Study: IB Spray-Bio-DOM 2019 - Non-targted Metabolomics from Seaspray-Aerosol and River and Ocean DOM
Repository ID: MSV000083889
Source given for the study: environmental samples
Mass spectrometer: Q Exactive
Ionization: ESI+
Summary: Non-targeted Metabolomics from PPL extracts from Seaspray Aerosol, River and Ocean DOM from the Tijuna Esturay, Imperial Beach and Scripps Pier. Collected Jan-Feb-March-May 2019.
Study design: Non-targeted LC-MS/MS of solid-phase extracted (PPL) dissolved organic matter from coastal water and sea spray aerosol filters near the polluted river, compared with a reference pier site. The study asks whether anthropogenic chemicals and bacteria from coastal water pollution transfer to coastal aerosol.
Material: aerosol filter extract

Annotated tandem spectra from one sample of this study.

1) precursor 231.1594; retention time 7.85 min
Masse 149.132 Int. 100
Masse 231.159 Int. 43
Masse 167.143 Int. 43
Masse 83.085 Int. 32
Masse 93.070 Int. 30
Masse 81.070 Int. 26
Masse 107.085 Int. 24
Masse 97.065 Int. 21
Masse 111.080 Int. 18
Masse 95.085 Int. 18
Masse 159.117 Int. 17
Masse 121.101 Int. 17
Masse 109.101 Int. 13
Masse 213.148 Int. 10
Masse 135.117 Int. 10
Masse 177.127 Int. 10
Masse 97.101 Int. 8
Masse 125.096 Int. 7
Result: Dodecanedioic acid, C12H22O4, [M+H]+, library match (level 2). SMILES O=C(O)CCCCCCCCCCC(=O)O In shorthand, FA 12:1;O2. Branching and double-bond position are not determined by this spectrum.
Assigned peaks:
81.070 C6H9+
83.085 C6H11+
93.070 C7H9+
95.085 C7H11+
97.065 C6H9O+
97.101 C7H13+
107.085 C8H11+
109.101 C8H13+
111.080 C7H11O+
125.096 C8H13O+
135.117 C10H15+ loss of C2H8O4
149.132 C11H17+ loss of CH6O4
159.117 C12H15+ loss of H8O4
167.143 C11H19O+ loss of CH2O2 + H2O
177.127 C12H17O+ loss of 3 H2O
213.148 C12H21O3+ loss of H2O
231.159 C12H23O4+ (precursor)

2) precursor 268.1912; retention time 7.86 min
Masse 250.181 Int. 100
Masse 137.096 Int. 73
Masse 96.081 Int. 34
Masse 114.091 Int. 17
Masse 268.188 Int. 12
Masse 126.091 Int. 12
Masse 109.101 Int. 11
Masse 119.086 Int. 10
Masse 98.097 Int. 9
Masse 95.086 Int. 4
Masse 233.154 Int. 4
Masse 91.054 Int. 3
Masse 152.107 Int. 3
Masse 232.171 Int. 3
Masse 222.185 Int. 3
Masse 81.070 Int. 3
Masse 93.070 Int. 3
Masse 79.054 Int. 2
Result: Ion formula C15H26NO3+; adduct and structure open.
Assigned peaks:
95.086 C7H11+
96.081 C6H10N+
98.097 C6H12N+
109.101 C8H13+
114.091 C6H12NO+
119.086 C9H11+
126.091 C7H12NO+
137.096 C9H13O+
250.181 C15H24NO2+ loss of H2O
Structure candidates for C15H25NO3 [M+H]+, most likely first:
2-[1-[(2-oxoazepan-1-yl)methyl]cyclohexyl]acetic acid, O=C(O)CC1(CN2CCCCCC2=O)CCCCC1 (0.28)
none of these (0.72)

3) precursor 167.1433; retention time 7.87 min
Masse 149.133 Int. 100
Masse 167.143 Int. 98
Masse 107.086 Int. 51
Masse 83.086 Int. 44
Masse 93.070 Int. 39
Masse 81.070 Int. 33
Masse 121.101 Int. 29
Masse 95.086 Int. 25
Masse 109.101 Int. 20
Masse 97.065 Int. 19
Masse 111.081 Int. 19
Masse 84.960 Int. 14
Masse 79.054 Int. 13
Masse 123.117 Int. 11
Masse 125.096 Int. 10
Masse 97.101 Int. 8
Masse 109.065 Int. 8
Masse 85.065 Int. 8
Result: Ion formula C11H19O+; adduct and structure open. Possibly an in-source product of 1.
Assigned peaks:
79.054 C6H7+ loss of C5H12O
81.070 C6H9+ loss of C5H10O
83.086 C6H11+ loss of C5H8O
85.065 C5H9O+ loss of C6H10
93.070 C7H9+ loss of C4H10O
95.086 C7H11+ loss of C4H8O
97.065 C6H9O+ loss of C5H10
97.101 C7H13+ loss of C4H6O
107.086 C8H11+ loss of C3H8O
109.065 C7H9O+ loss of C4H10
109.101 C8H13+ loss of C3H6O
111.081 C7H11O+ loss of C4H8
123.117 C9H15+ loss of C2H4O
125.096 C8H13O+ loss of C3H6
149.133 C11H17+ loss of H2O
167.143 C11H19O+ (precursor)

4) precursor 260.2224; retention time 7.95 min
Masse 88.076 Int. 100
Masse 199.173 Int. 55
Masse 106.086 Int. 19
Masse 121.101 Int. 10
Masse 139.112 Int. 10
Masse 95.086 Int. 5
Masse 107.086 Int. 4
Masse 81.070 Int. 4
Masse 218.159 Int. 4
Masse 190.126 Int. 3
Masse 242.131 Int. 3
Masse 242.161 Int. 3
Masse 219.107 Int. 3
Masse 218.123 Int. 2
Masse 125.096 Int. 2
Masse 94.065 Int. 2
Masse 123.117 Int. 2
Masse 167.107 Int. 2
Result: C14H30NO3+; most likely C14H29NO3 as [M+H]+. No structure assigned.
Assigned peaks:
88.076 C4H10NO+
95.086 C7H11+
106.086 C4H12NO2+
107.086 C8H11+
139.112 C9H15O+
Structure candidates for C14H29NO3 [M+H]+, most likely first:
N,N-bis(2-hydroxyethyl)decanamide, CCCCCCCCCC(=O)N(CCO)CCO (0.37)
2-(2-hydroxyethylamino)ethyl decanoate, CCCCCCCCCC(=O)OCCNCCO (0.08)
none of these (0.55)

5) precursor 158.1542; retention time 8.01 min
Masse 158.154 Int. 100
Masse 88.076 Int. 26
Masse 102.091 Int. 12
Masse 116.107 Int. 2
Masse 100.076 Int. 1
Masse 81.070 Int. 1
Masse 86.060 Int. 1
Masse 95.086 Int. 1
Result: C9H20NO+; most likely C9H19NO as [M+H]+. No structure assigned.
Assigned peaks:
88.076 C4H10NO+ loss of C5H10
100.076 C5H10NO+ loss of C4H10
102.091 C5H12NO+ loss of C4H8
116.107 C6H14NO+ loss of C3H6
158.154 C9H20NO+ (precursor)
Structure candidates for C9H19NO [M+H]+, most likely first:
Nonanamide, CCCCCCCCC(N)=O (0.30)
none of these (0.70)

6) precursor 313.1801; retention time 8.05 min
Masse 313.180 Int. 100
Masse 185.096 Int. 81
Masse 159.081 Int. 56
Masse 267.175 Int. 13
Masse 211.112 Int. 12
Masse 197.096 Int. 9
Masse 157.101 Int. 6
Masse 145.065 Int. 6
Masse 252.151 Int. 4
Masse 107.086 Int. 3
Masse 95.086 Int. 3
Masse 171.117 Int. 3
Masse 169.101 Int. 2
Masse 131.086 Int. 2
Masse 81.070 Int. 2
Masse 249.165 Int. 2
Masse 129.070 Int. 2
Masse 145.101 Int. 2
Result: Ion formula C20H25O3+; adduct and structure open.
Assigned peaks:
107.086 C8H11+
145.065 C10H9O+
157.101 C12H13+
159.081 C11H11O+
185.096 C13H13O+
197.096 C14H13O+
211.112 C15H15O+
267.175 C19H23O+ loss of CH2O2
313.180 C20H25O3+ (precursor)

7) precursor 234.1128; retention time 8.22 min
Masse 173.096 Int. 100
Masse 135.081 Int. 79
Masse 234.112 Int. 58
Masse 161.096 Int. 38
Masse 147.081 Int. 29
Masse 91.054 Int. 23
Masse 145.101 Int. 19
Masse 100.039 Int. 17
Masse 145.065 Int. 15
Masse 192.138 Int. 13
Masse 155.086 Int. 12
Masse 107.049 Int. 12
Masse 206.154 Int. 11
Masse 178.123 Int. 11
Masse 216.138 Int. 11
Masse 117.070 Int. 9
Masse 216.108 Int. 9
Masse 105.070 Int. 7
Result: C13H16NO3+; most likely C13H15NO3 as [M+H]+. No structure assigned.
Assigned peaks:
91.054 C7H7+
100.039 C4H6NO2+
105.070 C8H9+
107.049 C7H7O+
117.070 C9H9+
135.081 C9H11O+ loss of C4H5NO2
145.065 C10H9O+ loss of C3H7NO2
145.101 C11H13+ loss of C2H3NO3
147.081 C10H11O+ loss of C3H5NO2
155.086 C12H11+ loss of CH5NO3
161.096 C11H13O+ loss of C2H3NO2
173.096 C12H13O+ loss of CH3NO2
178.123 C11H16NO+ loss of C2O2
234.112 C13H16NO3+ (precursor)

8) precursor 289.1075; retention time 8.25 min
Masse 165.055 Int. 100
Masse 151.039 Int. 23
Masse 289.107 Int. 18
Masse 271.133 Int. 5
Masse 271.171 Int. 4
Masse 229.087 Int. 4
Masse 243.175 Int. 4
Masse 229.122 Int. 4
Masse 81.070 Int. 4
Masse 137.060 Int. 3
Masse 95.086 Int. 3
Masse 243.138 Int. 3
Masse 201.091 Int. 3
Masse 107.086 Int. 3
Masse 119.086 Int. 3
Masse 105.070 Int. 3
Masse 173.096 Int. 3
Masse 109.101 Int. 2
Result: Ion formula C16H17O5+; adduct and structure open.
Assigned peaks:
151.039 C8H7O3+
165.055 C9H9O3+
229.087 C14H13O3+ loss of C2H4O2
289.107 C16H17O5+ (precursor)

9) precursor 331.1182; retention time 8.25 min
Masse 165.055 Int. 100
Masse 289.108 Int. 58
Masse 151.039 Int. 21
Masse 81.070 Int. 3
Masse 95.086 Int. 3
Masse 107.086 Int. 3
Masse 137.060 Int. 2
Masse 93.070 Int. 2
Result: C18H19O6+; most likely C18H18O6 as [M+H]+. No structure assigned.
Assigned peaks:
151.039 C8H7O3+
165.055 C9H9O3+
289.108 C16H17O5+ loss of C2H2O

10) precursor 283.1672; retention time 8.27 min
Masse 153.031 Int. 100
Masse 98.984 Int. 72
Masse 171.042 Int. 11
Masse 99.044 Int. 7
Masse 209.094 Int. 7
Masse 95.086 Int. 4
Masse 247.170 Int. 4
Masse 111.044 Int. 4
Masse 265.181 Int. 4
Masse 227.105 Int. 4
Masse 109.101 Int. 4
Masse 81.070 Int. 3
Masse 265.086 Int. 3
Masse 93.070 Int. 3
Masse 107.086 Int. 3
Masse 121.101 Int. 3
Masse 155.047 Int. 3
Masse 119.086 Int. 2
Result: C12H28O5P+; most likely C12H27O5P as [M+H]+. No structure assigned. Likely class: Organic phosphoric acids and derivatives.
Assigned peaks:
95.086 C7H11+
98.984 H4O4P+
99.044 C5H7O2+
153.031 C4H10O4P+
171.042 C4H12O5P+
209.094 C8H18O4P+ loss of C4H10O
Structure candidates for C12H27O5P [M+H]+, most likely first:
dibutyl 3-hydroxybutyl phosphate, CCCCOP(=O)(OCCCC)OCCC(C)O (0.07)
CCCCOP(=O)(OCCCC)OCC(O)CC (in silico) (0.04)
none of these (0.89)

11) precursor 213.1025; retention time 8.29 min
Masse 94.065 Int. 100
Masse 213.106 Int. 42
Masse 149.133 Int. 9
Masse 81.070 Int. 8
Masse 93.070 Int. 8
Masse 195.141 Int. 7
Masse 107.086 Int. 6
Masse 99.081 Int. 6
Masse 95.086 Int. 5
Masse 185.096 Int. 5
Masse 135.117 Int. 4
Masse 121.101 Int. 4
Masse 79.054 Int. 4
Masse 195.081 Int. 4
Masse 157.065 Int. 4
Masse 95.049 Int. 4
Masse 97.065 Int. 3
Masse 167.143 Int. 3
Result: Best structure, with high confidence: 1,3-Diphenylurea, O=C(Nc1ccccc1)Nc1ccccc1 (C13H12N2O, [M+H]+).
Assigned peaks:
79.054 C6H7+
81.070 C6H9+
93.070 C7H9+
94.065 C6H8N+
Structure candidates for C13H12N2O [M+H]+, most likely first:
1,3-Diphenylurea, O=C(Nc1ccccc1)Nc1ccccc1 (0.96)
none of these (0.04)

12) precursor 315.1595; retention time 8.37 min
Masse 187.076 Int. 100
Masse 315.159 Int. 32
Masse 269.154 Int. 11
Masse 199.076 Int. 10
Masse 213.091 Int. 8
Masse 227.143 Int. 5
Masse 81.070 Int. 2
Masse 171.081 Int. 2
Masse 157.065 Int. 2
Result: Ion formula C19H23O4+; adduct and structure open.
Assigned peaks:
187.076 C12H11O2+
199.076 C13H11O2+
213.091 C14H13O2+
227.143 C16H19O+ loss of C3H4O3
269.154 C18H21O2+ loss of CH2O2
315.159 C19H23O4+ (precursor)

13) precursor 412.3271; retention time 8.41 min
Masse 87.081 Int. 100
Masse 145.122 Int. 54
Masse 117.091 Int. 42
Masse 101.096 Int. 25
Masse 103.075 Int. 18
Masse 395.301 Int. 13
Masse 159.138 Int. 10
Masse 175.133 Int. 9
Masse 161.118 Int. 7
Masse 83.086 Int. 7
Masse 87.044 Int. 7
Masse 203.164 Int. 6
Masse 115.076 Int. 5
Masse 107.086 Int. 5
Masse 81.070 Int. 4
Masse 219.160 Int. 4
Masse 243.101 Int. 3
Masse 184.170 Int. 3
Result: C20H46NO7+; most likely C20H42O7 as [M+NH4]+. No structure assigned.
Assigned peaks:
83.086 C6H11+
87.044 C4H7O2+
87.081 C5H11O+
101.096 C6H13O+
103.075 C5H11O2+
107.086 C8H11+
115.076 C6H11O2+
117.091 C6H13O2+
145.122 C8H17O2+
159.138 C9H19O2+
161.118 C8H17O3+
175.133 C9H19O3+
203.164 C11H23O3+
395.301 C20H43O7+ loss of NH3

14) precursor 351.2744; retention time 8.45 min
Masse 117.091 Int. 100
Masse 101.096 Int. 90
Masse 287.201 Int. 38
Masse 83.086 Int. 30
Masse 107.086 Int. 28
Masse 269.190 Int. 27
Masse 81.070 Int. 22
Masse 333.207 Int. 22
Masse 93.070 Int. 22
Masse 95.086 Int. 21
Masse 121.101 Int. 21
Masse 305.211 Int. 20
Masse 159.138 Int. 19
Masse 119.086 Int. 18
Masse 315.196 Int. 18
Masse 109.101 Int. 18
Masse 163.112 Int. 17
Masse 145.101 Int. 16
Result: Ion formula C18H39O6+; adduct and structure open. Another ion of the same compound would help confirm this.
Assigned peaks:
81.070 C6H9+
83.086 C6H11+
93.070 C7H9+
95.086 C7H11+
101.096 C6H13O+
107.086 C8H11+
109.101 C8H13+
117.091 C6H13O2+
119.086 C9H11+
145.101 C11H13+
159.138 C9H19O2+
163.112 C11H15O+

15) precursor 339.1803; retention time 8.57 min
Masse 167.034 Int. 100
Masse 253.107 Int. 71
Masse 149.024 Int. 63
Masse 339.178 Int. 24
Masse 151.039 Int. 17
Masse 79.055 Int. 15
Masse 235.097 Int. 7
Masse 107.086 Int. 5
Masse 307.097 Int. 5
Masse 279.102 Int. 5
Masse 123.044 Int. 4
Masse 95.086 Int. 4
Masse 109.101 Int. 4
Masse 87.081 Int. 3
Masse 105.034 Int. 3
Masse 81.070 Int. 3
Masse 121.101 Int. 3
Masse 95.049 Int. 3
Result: Ion formula C18H27O6+; adduct and structure open.
Assigned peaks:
79.055 C6H7+
95.086 C7H11+
107.086 C8H11+
123.044 C7H7O2+
149.024 C8H5O3+
151.039 C8H7O3+
167.034 C8H7O4+
235.097 C13H15O4+
253.107 C13H17O5+ loss of C5H10O
339.178 C18H27O6+ (precursor)

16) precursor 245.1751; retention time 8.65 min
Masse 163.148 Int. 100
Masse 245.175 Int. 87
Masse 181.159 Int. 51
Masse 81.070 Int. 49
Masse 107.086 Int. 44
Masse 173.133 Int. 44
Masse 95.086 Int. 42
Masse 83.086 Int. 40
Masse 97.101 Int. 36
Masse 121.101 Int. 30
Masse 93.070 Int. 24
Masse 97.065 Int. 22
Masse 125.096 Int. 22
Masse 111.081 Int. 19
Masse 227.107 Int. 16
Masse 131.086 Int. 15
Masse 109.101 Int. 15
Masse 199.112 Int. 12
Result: [M+H]+ of C13H24O4. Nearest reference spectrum Brassylic acid, O=C(O)CCCCCCCCCCCC(=O)O; the fit is partial, so an isomer is as likely. Shorthand FA 13:1;O2. The spectrum does not place double bonds or branches.
Assigned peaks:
81.070 C6H9+
83.086 C6H11+
93.070 C7H9+
95.086 C7H11+
97.065 C6H9O+
97.101 C7H13+
107.086 C8H11+
109.101 C8H13+
111.081 C7H11O+
125.096 C8H13O+
131.086 C10H11+
163.148 C12H19+ loss of CH6O4
173.133 C13H17+ loss of H8O4
181.159 C12H21O+ loss of CH2O2 + H2O
245.175 C13H25O4+ (precursor)

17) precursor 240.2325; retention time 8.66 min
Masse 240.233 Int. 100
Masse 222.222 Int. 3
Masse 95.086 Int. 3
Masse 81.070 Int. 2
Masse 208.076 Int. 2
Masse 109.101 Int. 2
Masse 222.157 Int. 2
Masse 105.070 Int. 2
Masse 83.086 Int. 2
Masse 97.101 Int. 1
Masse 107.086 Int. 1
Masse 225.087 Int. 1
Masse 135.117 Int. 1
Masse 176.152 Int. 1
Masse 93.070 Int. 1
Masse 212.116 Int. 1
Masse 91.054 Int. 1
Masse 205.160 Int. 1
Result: Tentative composition C15H30NO+.
Assigned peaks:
81.070 C6H9+
83.086 C6H11+
91.054 C7H7+
93.070 C7H9+
95.086 C7H11+
97.101 C7H13+
105.070 C8H9+
107.086 C8H11+
109.101 C8H13+
222.222 C15H28N+ loss of H2O
240.233 C15H30NO+ (precursor)

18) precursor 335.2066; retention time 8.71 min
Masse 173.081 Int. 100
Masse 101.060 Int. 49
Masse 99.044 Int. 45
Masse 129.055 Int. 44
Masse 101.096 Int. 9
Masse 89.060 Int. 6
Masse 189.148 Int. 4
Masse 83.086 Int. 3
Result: C16H31O7+; most likely C16H30O7 as [M+H]+. No structure assigned.
Assigned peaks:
89.060 C4H9O2+
99.044 C5H7O2+
101.060 C5H9O2+
101.096 C6H13O+
129.055 C6H9O3+
173.081 C8H13O4+
189.148 C10H21O3+
Structure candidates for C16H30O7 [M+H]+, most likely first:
CCCCOCCOCCOCCOC(=O)CCCC(=O)OC (in silico) (0.15)
none of these (0.85)

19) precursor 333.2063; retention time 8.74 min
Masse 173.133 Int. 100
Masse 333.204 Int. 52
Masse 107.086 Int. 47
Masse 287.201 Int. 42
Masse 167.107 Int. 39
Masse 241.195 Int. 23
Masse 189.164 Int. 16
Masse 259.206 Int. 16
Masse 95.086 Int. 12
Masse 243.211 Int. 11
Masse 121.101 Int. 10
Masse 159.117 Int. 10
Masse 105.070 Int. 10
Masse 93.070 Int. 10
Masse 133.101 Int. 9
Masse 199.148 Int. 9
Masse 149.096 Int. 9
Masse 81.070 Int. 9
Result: No annotation.

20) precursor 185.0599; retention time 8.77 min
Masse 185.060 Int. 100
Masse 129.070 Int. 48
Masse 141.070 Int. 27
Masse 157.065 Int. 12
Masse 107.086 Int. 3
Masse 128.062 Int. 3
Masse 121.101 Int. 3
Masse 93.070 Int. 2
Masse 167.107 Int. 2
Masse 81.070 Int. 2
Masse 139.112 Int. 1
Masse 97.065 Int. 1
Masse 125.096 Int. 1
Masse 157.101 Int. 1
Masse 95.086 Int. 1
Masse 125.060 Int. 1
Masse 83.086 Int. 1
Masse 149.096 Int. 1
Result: Ion formula C12H9O2+; adduct and structure open.
Assigned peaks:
129.070 C10H9+ loss of C2O2
141.070 C11H9+ loss of CO2
157.065 C11H9O+ loss of CO
185.060 C12H9O2+ (precursor)

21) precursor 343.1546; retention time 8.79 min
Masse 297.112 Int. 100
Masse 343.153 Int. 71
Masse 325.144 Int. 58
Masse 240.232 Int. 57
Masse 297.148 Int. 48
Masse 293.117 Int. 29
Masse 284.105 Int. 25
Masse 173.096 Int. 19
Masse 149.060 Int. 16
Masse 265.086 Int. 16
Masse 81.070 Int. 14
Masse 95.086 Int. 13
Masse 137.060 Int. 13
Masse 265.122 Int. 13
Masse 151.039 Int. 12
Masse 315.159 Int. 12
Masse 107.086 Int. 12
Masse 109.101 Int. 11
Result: C20H23O5+; most likely C20H22O5 as [M+H]+. No structure assigned.
Assigned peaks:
81.070 C6H9+
95.086 C7H11+
107.086 C8H11+
109.101 C8H13+
137.060 C8H9O2+
149.060 C9H9O2+
151.039 C8H7O3+
173.096 C12H13O+
265.086 C17H13O3+ loss of C3H10O2
265.122 C18H17O2+ loss of C2H6O3
284.105 C17H16O4+•
293.117 C19H17O3+ loss of CH6O2
297.112 C18H17O4+ loss of C2H6O
297.148 C19H21O3+ loss of CH2O2
315.159 C19H23O4+ loss of CO
325.144 C20H21O4+ loss of H2O
343.153 C20H23O5+ (precursor)
Structure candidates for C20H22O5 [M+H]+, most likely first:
COc1cc(-c2oc3c(OC)cc(CCCO)cc3c2C)ccc1O (in silico) (0.15)
none of these (0.85)

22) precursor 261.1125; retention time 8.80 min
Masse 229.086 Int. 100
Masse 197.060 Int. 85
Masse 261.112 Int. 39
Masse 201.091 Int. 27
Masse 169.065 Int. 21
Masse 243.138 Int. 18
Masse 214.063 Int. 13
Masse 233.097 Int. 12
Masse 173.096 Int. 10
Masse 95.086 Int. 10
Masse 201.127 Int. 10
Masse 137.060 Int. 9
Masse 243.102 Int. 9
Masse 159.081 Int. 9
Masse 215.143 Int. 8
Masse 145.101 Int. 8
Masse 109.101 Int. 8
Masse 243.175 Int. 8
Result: Ion formula C15H17O4+; adduct and structure open.
Assigned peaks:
95.086 C7H11+
109.101 C8H13+
137.060 C8H9O2+
145.101 C11H13+
159.081 C11H11O+
169.065 C12H9O+ loss of C3H8O3
173.096 C12H13O+ loss of C3H4O3
197.060 C13H9O2+ loss of C2H8O2
201.091 C13H13O2+ loss of C2H4O2
214.063 C13H10O3+•
229.086 C14H13O3+ loss of CH4O
243.102 C15H15O3+ loss of H2O
261.112 C15H17O4+ (precursor)

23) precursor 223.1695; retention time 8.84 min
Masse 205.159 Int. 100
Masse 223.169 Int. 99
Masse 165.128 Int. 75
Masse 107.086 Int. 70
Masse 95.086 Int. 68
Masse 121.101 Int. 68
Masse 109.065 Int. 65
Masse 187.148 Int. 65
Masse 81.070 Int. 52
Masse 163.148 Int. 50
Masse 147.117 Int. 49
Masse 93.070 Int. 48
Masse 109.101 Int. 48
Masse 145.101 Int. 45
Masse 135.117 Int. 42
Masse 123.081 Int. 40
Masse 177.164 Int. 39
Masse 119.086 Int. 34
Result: C14H23O2+; most likely C14H22O2 as [M+H]+. No structure assigned.
Assigned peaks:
81.070 C6H9+
93.070 C7H9+
95.086 C7H11+
107.086 C8H11+
109.065 C7H9O+
109.101 C8H13+
119.086 C9H11+
123.081 C8H11O+
135.117 C10H15+ loss of C4H8O2
145.101 C11H13+ loss of C3H10O2
147.117 C11H15+ loss of C3H8O2
163.148 C12H19+ loss of C2H4O2
165.128 C11H17O+ loss of C3H6O
177.164 C13H21+ loss of CH2O2
187.148 C14H19+ loss of 2 H2O
205.159 C14H21O+ loss of H2O
223.169 C14H23O2+ (precursor)

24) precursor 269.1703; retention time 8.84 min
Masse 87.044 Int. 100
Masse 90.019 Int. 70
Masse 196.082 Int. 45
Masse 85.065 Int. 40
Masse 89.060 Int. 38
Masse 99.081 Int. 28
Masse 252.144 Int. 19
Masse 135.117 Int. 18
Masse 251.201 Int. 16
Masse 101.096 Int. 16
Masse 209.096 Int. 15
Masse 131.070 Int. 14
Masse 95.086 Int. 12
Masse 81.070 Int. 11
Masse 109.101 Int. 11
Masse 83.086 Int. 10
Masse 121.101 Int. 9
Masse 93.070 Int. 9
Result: C10H25N2O6+; most likely C10H21NO6 as [M+NH4]+. No structure assigned.
Assigned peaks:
81.070 C6H9+
83.086 C6H11+
85.065 C5H9O+
87.044 C4H7O2+
89.060 C4H9O2+
90.019 C2H4NO3+
93.070 C7H9+
95.086 C7H11+
99.081 C6H11O+
101.096 C6H13O+
109.101 C8H13+
131.070 C6H11O3+
196.082 C6H14NO6+ loss of C4H11N
252.144 C10H22NO6+ loss of NH3

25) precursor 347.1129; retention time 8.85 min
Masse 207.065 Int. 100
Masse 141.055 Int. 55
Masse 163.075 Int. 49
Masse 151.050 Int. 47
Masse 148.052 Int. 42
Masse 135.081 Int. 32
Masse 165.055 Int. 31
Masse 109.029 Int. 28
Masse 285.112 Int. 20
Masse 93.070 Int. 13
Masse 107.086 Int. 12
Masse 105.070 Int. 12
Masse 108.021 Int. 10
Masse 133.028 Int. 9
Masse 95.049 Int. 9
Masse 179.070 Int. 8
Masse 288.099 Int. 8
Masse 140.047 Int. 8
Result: C18H19O7+; most likely C18H18O7 as [M+H]+. No structure assigned.
Assigned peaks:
93.070 C7H9+
95.049 C6H7O+
105.070 C8H9+
107.086 C8H11+
109.029 C6H5O2+
133.028 C8H5O2+
135.081 C9H11O+
141.055 C7H9O3+
148.052 C9H8O2+•
163.075 C10H11O2+
165.055 C9H9O3+
179.070 C10H11O3+
207.065 C11H11O4+
285.112 C17H17O4+ loss of CH2O3

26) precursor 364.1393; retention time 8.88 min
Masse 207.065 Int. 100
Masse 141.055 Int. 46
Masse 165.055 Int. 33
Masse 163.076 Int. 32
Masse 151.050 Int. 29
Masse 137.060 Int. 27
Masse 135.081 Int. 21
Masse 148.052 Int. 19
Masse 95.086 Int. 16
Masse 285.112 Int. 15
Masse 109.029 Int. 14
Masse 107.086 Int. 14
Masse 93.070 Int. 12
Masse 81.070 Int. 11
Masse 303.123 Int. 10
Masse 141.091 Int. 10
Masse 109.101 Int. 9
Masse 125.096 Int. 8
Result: Ion formula C18H22NO7+; adduct and structure open.
Assigned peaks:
81.070 C6H9+
93.070 C7H9+
95.086 C7H11+
107.086 C8H11+
109.029 C6H5O2+
109.101 C8H13+
125.096 C8H13O+
135.081 C9H11O+
137.060 C8H9O2+
141.055 C7H9O3+
141.091 C8H13O2+
148.052 C9H8O2+•
163.076 C10H11O2+
165.055 C9H9O3+
207.065 C11H11O4+
285.112 C17H17O4+ loss of CH5NO3
303.123 C17H19O5+ loss of CH3NO2

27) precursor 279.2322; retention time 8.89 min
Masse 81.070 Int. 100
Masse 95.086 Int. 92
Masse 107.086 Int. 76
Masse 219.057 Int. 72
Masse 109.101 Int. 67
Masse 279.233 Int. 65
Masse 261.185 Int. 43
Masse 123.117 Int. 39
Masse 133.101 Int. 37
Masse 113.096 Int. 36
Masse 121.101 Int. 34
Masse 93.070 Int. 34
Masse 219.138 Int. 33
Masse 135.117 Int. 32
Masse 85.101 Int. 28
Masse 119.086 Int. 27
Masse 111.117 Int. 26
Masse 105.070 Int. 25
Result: Ion formula C18H31O2+; adduct and structure open.
Assigned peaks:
81.070 C6H9+
85.101 C6H13+
93.070 C7H9+
95.086 C7H11+
105.070 C8H9+
107.086 C8H11+
109.101 C8H13+
111.117 C8H15+
113.096 C7H13O+
119.086 C9H11+
123.117 C9H15+
133.101 C10H13+
135.117 C10H15+
279.233 C18H31O2+ (precursor)

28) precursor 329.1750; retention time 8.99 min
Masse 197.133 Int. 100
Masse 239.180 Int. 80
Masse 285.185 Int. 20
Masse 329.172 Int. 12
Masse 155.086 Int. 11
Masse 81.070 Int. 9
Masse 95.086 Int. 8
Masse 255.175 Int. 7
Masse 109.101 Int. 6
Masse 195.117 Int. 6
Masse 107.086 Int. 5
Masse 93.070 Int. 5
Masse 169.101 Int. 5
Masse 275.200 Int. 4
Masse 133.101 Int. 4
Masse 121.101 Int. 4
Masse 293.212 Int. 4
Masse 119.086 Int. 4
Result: Ion formula C20H25O4+; adduct and structure open.
Assigned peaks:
81.070 C6H9+
93.070 C7H9+
95.086 C7H11+
107.086 C8H11+
109.101 C8H13+
133.101 C10H13+
155.086 C12H11+
169.101 C13H13+
195.117 C15H15+
197.133 C15H17+
239.180 C18H23+ loss of C2H2O4
255.175 C18H23O+ loss of C2H2O3
285.185 C19H25O2+ loss of CO2
329.172 C20H25O4+ (precursor)

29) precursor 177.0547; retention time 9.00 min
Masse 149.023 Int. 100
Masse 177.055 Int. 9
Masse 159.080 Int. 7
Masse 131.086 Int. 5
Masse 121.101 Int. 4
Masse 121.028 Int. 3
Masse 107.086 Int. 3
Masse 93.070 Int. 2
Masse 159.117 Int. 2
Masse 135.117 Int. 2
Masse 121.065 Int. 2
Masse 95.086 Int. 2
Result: Ion formula C10H9O3+; adduct and structure open.
Assigned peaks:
149.023 C8H5O3+ loss of C2H4
177.055 C10H9O3+ (precursor)
Structure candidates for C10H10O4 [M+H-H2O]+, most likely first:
Monoethyl phthalate, CCOC(=O)c1ccccc1C(=O)O (0.19)
none of these (0.81)
